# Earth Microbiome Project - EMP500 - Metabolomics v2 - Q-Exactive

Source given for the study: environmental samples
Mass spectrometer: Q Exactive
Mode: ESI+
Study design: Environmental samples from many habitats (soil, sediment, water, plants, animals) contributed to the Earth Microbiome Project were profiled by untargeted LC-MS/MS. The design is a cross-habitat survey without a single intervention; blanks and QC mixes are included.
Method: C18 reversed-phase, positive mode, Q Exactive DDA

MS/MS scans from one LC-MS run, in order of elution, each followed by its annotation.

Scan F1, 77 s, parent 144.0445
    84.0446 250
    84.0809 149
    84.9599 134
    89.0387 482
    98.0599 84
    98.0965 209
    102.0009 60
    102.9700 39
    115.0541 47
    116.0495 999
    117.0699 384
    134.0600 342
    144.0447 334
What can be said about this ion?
Composition C9H6NO+; not identified further.
Candidates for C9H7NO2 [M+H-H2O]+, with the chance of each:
- Indole-2-carboxylic acid, O=C(O)c1cc2ccccc2[nH]1: 0.21
- none of these: 0.79
Peak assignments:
- 89.0387 = C7H5+
- 116.0495 = C8H6N+
- 144.0447 = C9H6NO+ precursor

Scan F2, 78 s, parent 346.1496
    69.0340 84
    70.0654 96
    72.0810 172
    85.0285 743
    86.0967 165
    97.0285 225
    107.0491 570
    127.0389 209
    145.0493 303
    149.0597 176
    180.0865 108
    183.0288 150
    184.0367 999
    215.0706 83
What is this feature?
Composition C15H24NO8+; not identified further. Likely class: Organooxygen compounds.
Peak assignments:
- 69.0340 = C4H5O+
- 85.0285 = C4H5O2+
- 97.0285 = C5H5O2+
- 107.0491 = C7H7O+
- 127.0389 = C6H7O3+
- 145.0493 = C6H9O4+
- 149.0597 = C9H9O2+
- 180.0865 = C6H14NO5+
- 183.0288 = C8H7O5+
- 184.0367 = C8H8O5+•
- 215.0706 = C13H11O3+

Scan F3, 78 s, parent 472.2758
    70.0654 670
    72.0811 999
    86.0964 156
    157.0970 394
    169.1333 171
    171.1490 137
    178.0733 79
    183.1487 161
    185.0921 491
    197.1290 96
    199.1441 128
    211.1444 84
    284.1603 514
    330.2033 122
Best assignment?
C21H38N5O7+; most likely C21H37N5O7 as [M+H]+. No structure assigned. Likely class: Polypeptides.
Candidates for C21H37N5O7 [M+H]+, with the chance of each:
- CC(NC(=O)C(NC(=O)C(NC(=O)C1CCCN1C(=O)C(N)CO)C(C)C)C(C)C)C(=O)O (in silico): 0.17
- none of these: 0.83
Peak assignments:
- 70.0654 = C4H8N+
- 72.0811 = C4H10N+
- 86.0964 = C5H12N+
- 157.0970 = C7H13N2O2+
- 169.1333 = C9H17N2O+
- 171.1490 = C9H19N2O+
- 183.1487 = C10H19N2O+
- 185.0921 = C8H13N2O3+
- 197.1290 = C10H17N2O2+
- 199.1441 = C10H19N2O2+
- 211.1444 = C11H19N2O2+
- 284.1603 = C13H22N3O4+

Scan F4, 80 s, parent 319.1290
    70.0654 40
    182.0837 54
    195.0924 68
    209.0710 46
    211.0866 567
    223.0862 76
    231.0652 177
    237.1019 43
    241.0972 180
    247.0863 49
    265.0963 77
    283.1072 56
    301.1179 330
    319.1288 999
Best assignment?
C16H19N2O5+; most likely C16H18N2O5 as [M+H]+. No structure assigned.
Candidates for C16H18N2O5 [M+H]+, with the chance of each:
- 1-(1H-perimidin-2-yl)pentane-1,2,3,4,5-pentol, OCC(O)C(O)C(O)C(O)C1=Nc2cccc3cccc(c23)N1: 0.16
- 1-(9H-pyrido[3,4-b]indol-1-yl)pentane-1,2,3,4,5-pentol, OCC(O)C(O)C(O)C(O)c1nccc2c1[nH]c1ccccc12 (in silico): 0.13
- 1-(1H-benzo[f]benzimidazol-2-yl)pentane-1,2,3,4,5-pentol, OCC(O)C(O)C(O)C(O)c1nc2cc3ccccc3cc2[nH]1: 0.13
- OCc1cc2c([nH]c3ccccc32)c(C(O)C(O)C(O)CO)n1: 0.06
- none of these: 0.52
Peak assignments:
- 70.0654 = C4H8N+
- 195.0924 = C13H11N2+
- 209.0710 = C13H9N2O+
- 211.0866 = C13H11N2O+
- 223.0862 = C14H11N2O+
- 231.0652 = C13H11O4+
- 237.1019 = C15H13N2O+
- 241.0972 = C14H13N2O2+
- 247.0863 = C16H11N2O+
- 265.0963 = C16H13N2O2+
- 283.1072 = C16H15N2O3+
- 301.1179 = C16H17N2O4+
- 319.1288 = C16H19N2O5+ precursor

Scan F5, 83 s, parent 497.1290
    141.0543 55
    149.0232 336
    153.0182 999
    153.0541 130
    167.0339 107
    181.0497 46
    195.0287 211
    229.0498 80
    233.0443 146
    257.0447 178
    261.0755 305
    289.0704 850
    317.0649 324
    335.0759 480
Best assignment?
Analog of Taxifolin 7-glucoside (O=C1c2c(O)cc(OC3OC(CO)C(O)C(O)C3O)cc2OC(c2ccc(O)c(O)c2)C1O); mass difference +30.0106, +CH2O. 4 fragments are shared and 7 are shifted. That gives C22H24O13 ([M+H]+). Treat the relationship as a lead only.
Peak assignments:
- 141.0543 = C7H9O3+
- 149.0232 = C8H5O3+
- 153.0182 = C7H5O4+
- 153.0541 = C8H9O3+
- 167.0339 = C8H7O4+
- 195.0287 = C9H7O5+
- 261.0755 = C14H13O5+
- 289.0704 = C15H13O6+
- 317.0649 = C16H13O7+
- 335.0759 = C16H15O8+

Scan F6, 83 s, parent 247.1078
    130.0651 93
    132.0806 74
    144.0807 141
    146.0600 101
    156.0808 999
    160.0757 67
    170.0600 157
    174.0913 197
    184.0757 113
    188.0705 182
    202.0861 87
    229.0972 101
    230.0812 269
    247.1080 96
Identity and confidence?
C13H15N2O3+; most likely C13H14N2O3 as [M+H]+. No structure assigned.
Candidates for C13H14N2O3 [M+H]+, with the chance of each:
- O=C(O)C1Cc2c([nH]c3ccccc23)C(CO)N1: 0.43
- 2-amino-5-(1H-indol-3-yl)-4-oxopentanoic acid, NC(CC(=O)Cc1c[nH]c2ccccc12)C(=O)O: 0.04
- none of these: 0.53
Peak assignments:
- 130.0651 = C9H8N+
- 132.0806 = C9H10N+
- 144.0807 = C10H10N+
- 146.0600 = C9H8NO+
- 156.0808 = C11H10N+
- 160.0757 = C10H10NO+
- 170.0600 = C11H8NO+
- 174.0913 = C11H12NO+
- 184.0757 = C12H10NO+
- 188.0705 = C11H10NO2+
- 202.0861 = C12H12NO2+
- 229.0972 = C13H13N2O2+
- 230.0812 = C13H12NO3+
- 247.1080 = C13H15N2O3+ precursor

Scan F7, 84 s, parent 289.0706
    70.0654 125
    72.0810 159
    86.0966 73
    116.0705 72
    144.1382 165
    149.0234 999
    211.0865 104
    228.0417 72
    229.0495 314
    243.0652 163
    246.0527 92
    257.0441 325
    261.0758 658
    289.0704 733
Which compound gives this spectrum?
Formula only (level 4): ion C15H13O6+; adduct uncertain. Possibly an in-source product of F5.
Peak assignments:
- 149.0234 = C8H5O3+
- 229.0495 = C13H9O4+
- 243.0652 = C14H11O4+
- 257.0441 = C14H9O5+
- 261.0758 = C14H13O5+
- 289.0704 = C15H13O6+ precursor

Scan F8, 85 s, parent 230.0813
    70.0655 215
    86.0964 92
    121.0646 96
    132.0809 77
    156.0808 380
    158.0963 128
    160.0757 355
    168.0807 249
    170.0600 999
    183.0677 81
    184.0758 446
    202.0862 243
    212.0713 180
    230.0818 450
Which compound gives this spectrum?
Level 4: C13H12NO3+. Possibly an in-source product of F6.
Peak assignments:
- 121.0646 = C8H9O+
- 132.0809 = C9H10N+
- 156.0808 = C11H10N+
- 158.0963 = C11H12N+
- 160.0757 = C10H10NO+
- 168.0807 = C12H10N+
- 170.0600 = C11H8NO+
- 184.0758 = C12H10NO+
- 202.0862 = C12H12NO2+
- 212.0713 = C13H10NO2+
- 230.0818 = C13H12NO3+ precursor

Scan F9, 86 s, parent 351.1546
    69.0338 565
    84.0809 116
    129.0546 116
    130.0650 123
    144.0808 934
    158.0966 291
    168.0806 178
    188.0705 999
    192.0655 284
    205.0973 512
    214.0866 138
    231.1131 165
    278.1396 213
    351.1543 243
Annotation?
Formula C17H22N2O6 ([M+H]+), rings plus double bonds: 8. No structure assigned.
Peak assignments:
- 69.0338 = C4H5O+
- 84.0809 = C5H10N+
- 129.0546 = C6H9O3+
- 130.0650 = C9H8N+
- 144.0808 = C10H10N+
- 158.0966 = C11H12N+
- 168.0806 = C12H10N+
- 188.0705 = C11H10NO2+
- 192.0655 = C10H10NO3+
- 205.0973 = C11H13N2O2+
- 214.0866 = C13H12NO2+
- 231.1131 = C13H15N2O2+
- 278.1396 = C15H20NO4+
- 351.1543 = C17H23N2O6+ precursor

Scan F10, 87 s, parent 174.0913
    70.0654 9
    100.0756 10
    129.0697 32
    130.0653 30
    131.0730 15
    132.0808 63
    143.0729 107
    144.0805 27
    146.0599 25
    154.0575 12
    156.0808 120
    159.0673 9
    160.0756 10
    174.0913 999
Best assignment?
Composition C11H12NO+; not identified further.
Peak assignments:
- 70.0654 = C4H8N+
- 129.0697 = C10H9+
- 130.0653 = C9H8N+
- 131.0730 = C9H9N+•
- 132.0808 = C9H10N+
- 143.0729 = C10H9N+•
- 144.0805 = C10H10N+
- 146.0599 = C9H8NO+
- 156.0808 = C11H10N+
- 160.0756 = C10H10NO+
- 174.0913 = C11H12NO+ precursor

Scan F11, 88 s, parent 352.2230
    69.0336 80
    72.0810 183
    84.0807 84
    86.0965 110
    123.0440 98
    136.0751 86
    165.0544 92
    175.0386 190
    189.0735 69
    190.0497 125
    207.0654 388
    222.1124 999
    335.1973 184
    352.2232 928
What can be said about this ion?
C18H30N3O4+; most likely C18H29N3O4 as [M+H]+. No structure assigned.
Candidates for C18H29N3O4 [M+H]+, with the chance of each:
- COc1cc(C=CC(=O)NCCCCNCCCN)cc(OC)c1O: 0.08
- COc1cc(C=CC(=O)NCCCNCCCCN)cc(OC)c1O (in silico): 0.05
- CC(=O)NCCCCNCCCNC(=O)CCc1ccc(O)c(O)c1 (in silico): 0.04
- none of these: 0.83
Peak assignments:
- 69.0336 = C4H5O+
- 72.0810 = C4H10N+
- 84.0807 = C5H10N+
- 86.0965 = C5H12N+
- 123.0440 = C7H7O2+
- 136.0751 = C8H10NO+
- 165.0544 = C9H9O3+
- 175.0386 = C10H7O3+
- 190.0497 = C10H8NO3+
- 207.0654 = C11H11O4+
- 222.1124 = C12H16NO3+
- 335.1973 = C18H27N2O4+
- 352.2232 = C18H30N3O4+ precursor

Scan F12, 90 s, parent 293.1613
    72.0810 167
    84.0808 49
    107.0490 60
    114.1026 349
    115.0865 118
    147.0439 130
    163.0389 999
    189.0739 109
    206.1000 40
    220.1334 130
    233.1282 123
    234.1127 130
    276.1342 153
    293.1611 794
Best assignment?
C14H21N4O3+; most likely C14H20N4O3 as [M+H]+. No structure assigned. Likely class: Cinnamic acids and derivatives.
Candidates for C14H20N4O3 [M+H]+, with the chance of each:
- Caffeoylagmatine, NC(N)=NCCCCNC(=O)C=Cc1ccc(O)c(O)c1: 0.53
- NCCCCN=C(N)NC(=O)C=Cc1ccc(O)c(O)c1: 0.04
- none of these: 0.43
Peak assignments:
- 72.0810 = C4H10N+
- 84.0808 = C5H10N+
- 107.0490 = C7H7O+
- 114.1026 = C5H12N3+
- 115.0865 = C5H11N2O+
- 147.0439 = C9H7O2+
- 163.0389 = C9H7O3+
- 220.1334 = C13H18NO2+
- 233.1282 = C13H17N2O2+
- 234.1127 = C13H16NO3+
- 276.1342 = C14H18N3O3+
- 293.1611 = C14H21N4O3+ precursor

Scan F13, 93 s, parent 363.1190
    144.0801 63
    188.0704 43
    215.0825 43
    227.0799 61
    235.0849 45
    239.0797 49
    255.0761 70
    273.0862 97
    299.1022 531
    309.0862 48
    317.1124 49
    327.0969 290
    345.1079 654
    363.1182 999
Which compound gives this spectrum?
C17H19N2O7+; most likely C17H18N2O7 as [M+H]+. No structure assigned.
Peak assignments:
- 144.0801 = C10H10N+
- 188.0704 = C11H10NO2+
- 215.0825 = C12H11N2O2+
- 255.0761 = C14H11N2O3+
- 273.0862 = C14H13N2O4+
- 299.1022 = C16H15N2O4+
- 309.0862 = C17H13N2O4+
- 317.1124 = C16H17N2O5+
- 327.0969 = C17H15N2O5+
- 345.1079 = C17H17N2O6+
- 363.1182 = C17H19N2O7+ precursor

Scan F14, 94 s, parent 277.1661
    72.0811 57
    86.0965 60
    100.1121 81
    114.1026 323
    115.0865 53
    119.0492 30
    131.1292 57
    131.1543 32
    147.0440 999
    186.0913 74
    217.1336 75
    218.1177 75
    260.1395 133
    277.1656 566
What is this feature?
[M+H]+ of C14H20N4O2. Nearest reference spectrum Coumaroyl agmatine, NC(N)=NCCCCNC(=O)C=Cc1ccc(O)cc1; the fit is partial, so an isomer is as likely. Compound class: Phenylpropanoids and polyketides > Cinnamic acids and derivatives.
Peak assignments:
- 72.0811 = C4H10N+
- 114.1026 = C5H12N3+
- 115.0865 = C5H11N2O+
- 119.0492 = C8H7O+
- 131.1292 = C5H15N4+
- 147.0440 = C9H7O2+
- 217.1336 = C13H17N2O+
- 218.1177 = C13H16NO2+
- 260.1395 = C14H18N3O2+
- 277.1656 = C14H21N4O2+ precursor

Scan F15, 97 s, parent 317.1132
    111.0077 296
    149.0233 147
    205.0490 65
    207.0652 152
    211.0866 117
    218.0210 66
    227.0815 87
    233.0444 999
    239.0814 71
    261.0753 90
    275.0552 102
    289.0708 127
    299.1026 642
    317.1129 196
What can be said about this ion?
Best ion formula, uncertain: C16H17N2O5+.
Peak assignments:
- 111.0077 = C5H3O3+
- 149.0233 = C8H5O3+
- 205.0490 = C11H9O4+
- 207.0652 = C11H11O4+
- 211.0866 = C13H11N2O+
- 227.0815 = C13H11N2O2+
- 233.0444 = C12H9O5+
- 239.0814 = C14H11N2O2+
- 261.0753 = C14H13O5+
- 299.1026 = C16H15N2O4+
- 317.1129 = C16H17N2O5+ precursor

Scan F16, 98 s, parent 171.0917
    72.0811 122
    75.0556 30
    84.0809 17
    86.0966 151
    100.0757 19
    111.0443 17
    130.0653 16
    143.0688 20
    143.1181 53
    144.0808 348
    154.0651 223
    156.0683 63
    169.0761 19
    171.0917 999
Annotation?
Composition C11H11N2+; not identified further.
Peak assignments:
- 130.0653 = C9H8N+
- 144.0808 = C10H10N+
- 154.0651 = C11H8N+
- 171.0917 = C11H11N2+ precursor

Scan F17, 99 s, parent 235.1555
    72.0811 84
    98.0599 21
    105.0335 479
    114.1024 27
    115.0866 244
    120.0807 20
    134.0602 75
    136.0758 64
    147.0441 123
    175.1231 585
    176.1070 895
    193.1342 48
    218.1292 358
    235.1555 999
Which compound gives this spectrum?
Composition C12H19N4O+; not identified further. Likely class: Benzene and substituted derivatives.
Peak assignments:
- 72.0811 = C4H10N+
- 105.0335 = C7H5O+
- 115.0866 = C5H11N2O+
- 134.0602 = C8H8NO+
- 136.0758 = C8H10NO+
- 175.1231 = C11H15N2+
- 176.1070 = C11H14NO+
- 193.1342 = C11H17N2O+
- 218.1292 = C12H16N3O+
- 235.1555 = C12H19N4O+ precursor

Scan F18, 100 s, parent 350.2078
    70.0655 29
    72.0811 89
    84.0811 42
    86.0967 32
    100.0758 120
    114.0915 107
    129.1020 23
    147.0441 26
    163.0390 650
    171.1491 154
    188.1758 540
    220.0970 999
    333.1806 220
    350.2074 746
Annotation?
C18H28N3O4+; most likely C18H27N3O4 as [M+H]+. No structure assigned. Likely class: Phenols.
Candidates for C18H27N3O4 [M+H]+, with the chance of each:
- CC(=O)NCCCCNCCCNC(=O)C=Cc1ccc(O)c(O)c1 (in silico): 0.14
- CC(=O)NCCCNCCCCNC(=O)C=Cc1ccc(O)c(O)c1 (in silico): 0.09
- none of these: 0.77
Peak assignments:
- 72.0811 = C4H10N+
- 84.0811 = C5H10N+
- 100.0758 = C5H10NO+
- 114.0915 = C6H12NO+
- 163.0390 = C9H7O3+
- 171.1491 = C9H19N2O+
- 188.1758 = C9H22N3O+
- 220.0970 = C12H14NO3+
- 333.1806 = C18H25N2O4+
- 350.2074 = C18H28N3O4+ precursor

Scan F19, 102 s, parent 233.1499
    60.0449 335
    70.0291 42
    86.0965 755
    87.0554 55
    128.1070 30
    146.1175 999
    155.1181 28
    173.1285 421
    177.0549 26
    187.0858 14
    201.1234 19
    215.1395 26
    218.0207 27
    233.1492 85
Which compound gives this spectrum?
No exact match. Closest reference: Serylleucine, CC(C)CC(NC(=O)C(N)CO)C(=O)O ([M+H]+ 219.1339), shifted by +14.0157 (+CH2). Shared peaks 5, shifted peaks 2. That gives C10H20N2O4 ([M+H]+). Most simply one more CH2 (methylated form or homolog), position undetermined. The link is tentative.
Peak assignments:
- 60.0449 = C2H6NO+
- 86.0965 = C5H12N+
- 87.0554 = C3H7N2O+
- 146.1175 = C7H16NO2+
- 155.1181 = C8H15N2O+
- 173.1285 = C8H17N2O2+
- 201.1234 = C9H17N2O3+
- 215.1395 = C10H19N2O3+
- 233.1492 = C10H21N2O4+ precursor

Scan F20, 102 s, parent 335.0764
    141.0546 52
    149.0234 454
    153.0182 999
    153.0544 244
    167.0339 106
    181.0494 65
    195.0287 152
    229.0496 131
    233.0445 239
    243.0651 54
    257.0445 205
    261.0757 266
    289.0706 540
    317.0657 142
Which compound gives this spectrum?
Composition C16H15O8+; not identified further. Likely class: Flavonoids.
Peak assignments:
- 141.0546 = C7H9O3+
- 149.0234 = C8H5O3+
- 153.0182 = C7H5O4+
- 153.0544 = C8H9O3+
- 167.0339 = C8H7O4+
- 181.0494 = C9H9O4+
- 195.0287 = C9H7O5+
- 229.0496 = C13H9O4+
- 233.0445 = C12H9O5+
- 243.0651 = C14H11O4+
- 257.0445 = C14H9O5+
- 261.0757 = C14H13O5+
- 289.0706 = C15H13O6+
- 317.0657 = C16H13O7+
